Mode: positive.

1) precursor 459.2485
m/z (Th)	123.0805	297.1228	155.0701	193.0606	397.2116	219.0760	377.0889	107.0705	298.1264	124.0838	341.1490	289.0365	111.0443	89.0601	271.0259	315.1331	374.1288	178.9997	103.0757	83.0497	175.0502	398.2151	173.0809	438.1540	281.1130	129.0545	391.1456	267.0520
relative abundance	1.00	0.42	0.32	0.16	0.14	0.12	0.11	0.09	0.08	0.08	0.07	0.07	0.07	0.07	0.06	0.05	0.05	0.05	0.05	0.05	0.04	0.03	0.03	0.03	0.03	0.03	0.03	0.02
ion	C8H11O+	C17H17N2O3+	-	C9H9N2O3+	C23H29N2O4+ (loss of C2H6O2)	C11H11N2O3+	-	C4H11O3+	-	-	C19H21N2O4+	-	C6H7O2+	-	-	C17H19N2O4+	-	-	C5H11O2+	C5H7O+	-	-	-	-	-	-	-	-
ID: C25H35N2O6+; most likely C25H34N2O6 as [M+H]+. No structure assigned. (p = 0.91). RT = 5.7 min

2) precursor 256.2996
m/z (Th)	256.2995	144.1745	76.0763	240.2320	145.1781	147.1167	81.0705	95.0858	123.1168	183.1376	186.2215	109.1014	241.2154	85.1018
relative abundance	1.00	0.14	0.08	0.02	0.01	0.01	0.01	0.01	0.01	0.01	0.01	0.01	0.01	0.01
ion	C17H38N+ (precursor)	C9H22N+	-	-	-	-	-	-	-	-	C12H28N+ (loss of C5H10)	-	-	C6H13+
ID: Composition C17H38N+; not identified further. (p = 0.98). RT = 5.7 min

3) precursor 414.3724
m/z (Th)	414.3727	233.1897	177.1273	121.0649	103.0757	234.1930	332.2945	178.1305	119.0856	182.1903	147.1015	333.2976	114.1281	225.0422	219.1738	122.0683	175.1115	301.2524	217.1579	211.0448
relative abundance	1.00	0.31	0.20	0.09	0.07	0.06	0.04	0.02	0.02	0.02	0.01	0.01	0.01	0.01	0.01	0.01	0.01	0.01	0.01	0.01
ion	C28H48NO+ (precursor)	C16H25O+	C12H17O+	C8H9O+	-	-	C22H38NO+ (loss of C6H10)	-	C9H11+	C12H24N+	-	-	-	-	-	-	-	-	-	-
ID: C28H48NO+; most likely C28H47NO as [M+H]+. No structure assigned. (p = 0.97). RT = 5.9 min.
Possible structures for C28H47NO [M+H]+ (probability): CC(C)(C)c1cc(CCN(C2CCCCC2)C2CCCCC2)cc(C(C)(C)C)c1O (in silico) 0.20; none of these 0.80

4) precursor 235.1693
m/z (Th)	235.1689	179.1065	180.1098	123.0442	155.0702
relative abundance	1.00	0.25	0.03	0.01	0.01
ion	C15H23O2+ (precursor)	C11H15O2+ (loss of C4H8)	-	C7H7O2+	-
ID: C15H22O2, seen as [M+H]+; assigned to 3,5-Ditert-butyl-4-hydroxybenzaldehyde, CC(C)(C)c1cc(C=O)cc(C(C)(C)C)c1O. (p = 0.91). RT = 6.2 min.
Possible structures for C15H22O2 [M+H]+ (probability): 3,5-Ditert-butyl-4-hydroxybenzaldehyde, CC(C)(C)c1cc(C=O)cc(C(C)(C)C)c1O 0.91; 3,5-Di-tert-butylsalicylaldehyde, CC(C)(C)c1cc(C=O)c(O)c(C(C)(C)C)c1 0.05; none of these 0.04

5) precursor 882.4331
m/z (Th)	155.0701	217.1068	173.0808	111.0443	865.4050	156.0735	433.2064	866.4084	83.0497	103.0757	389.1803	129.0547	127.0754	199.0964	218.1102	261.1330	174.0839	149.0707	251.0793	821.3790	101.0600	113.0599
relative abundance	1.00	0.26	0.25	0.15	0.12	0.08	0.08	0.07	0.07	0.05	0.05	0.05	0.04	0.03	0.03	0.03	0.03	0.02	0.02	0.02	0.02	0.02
ion	-	C10H17O5+	C8H13O4+	C6H7O2+	C40H65O20+ (loss of NH3)	-	C20H33O10+	C39H64NO20+ (loss of CH4)	C5H7O+	C5H11O2+	C18H29O9+	C6H9O3+	C7H11O2+	-	-	-	-	-	-	-	-	-
ID: C40H68NO20+; most likely C40H64O20 as [M+NH4]+. No structure assigned. (p = 0.92). RT = 6.3 min

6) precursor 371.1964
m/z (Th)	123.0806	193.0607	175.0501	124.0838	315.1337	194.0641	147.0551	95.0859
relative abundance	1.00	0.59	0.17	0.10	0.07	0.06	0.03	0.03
ion	C8H11O+	C9H9N2O3+	C9H7N2O2+	-	C17H19N2O4+ (loss of C4H8)	-	-	-
ID: C21H27N2O4+; most likely C21H26N2O4 as [M+H]+. No structure assigned. (p = 0.92). RT = 6.4 min

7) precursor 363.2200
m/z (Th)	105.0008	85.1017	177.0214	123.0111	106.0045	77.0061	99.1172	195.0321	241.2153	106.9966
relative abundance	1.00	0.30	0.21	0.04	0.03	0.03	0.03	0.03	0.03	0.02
ion	C3H5O2S+	C6H13+	C6H9O4S+	-	-	-	-	-	-	-
ID: C18H35O5S+; most likely C18H34O5S as [M+H]+. No structure assigned. (p = 0.98). RT = 6.4 min.
Possible structures for C18H34O5S [M+H]+ (probability): CCCCCCCCCCCCOC(=O)CCS(=O)CCC(=O)O (in silico) 0.12; none of these 0.88

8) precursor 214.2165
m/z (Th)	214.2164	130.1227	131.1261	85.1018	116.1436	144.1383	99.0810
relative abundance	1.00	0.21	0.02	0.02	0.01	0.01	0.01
ion	C13H28NO+ (precursor)	C7H16NO+ (loss of C6H12)	-	C6H13+	-	-	-
ID: C13H28NO+; most likely C13H27NO as [M+H]+. No structure assigned. (p = 1.00). RT = 6.4 min

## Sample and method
Organism or sample type: Homo sapiens
Acquired on: Q Exactive
Study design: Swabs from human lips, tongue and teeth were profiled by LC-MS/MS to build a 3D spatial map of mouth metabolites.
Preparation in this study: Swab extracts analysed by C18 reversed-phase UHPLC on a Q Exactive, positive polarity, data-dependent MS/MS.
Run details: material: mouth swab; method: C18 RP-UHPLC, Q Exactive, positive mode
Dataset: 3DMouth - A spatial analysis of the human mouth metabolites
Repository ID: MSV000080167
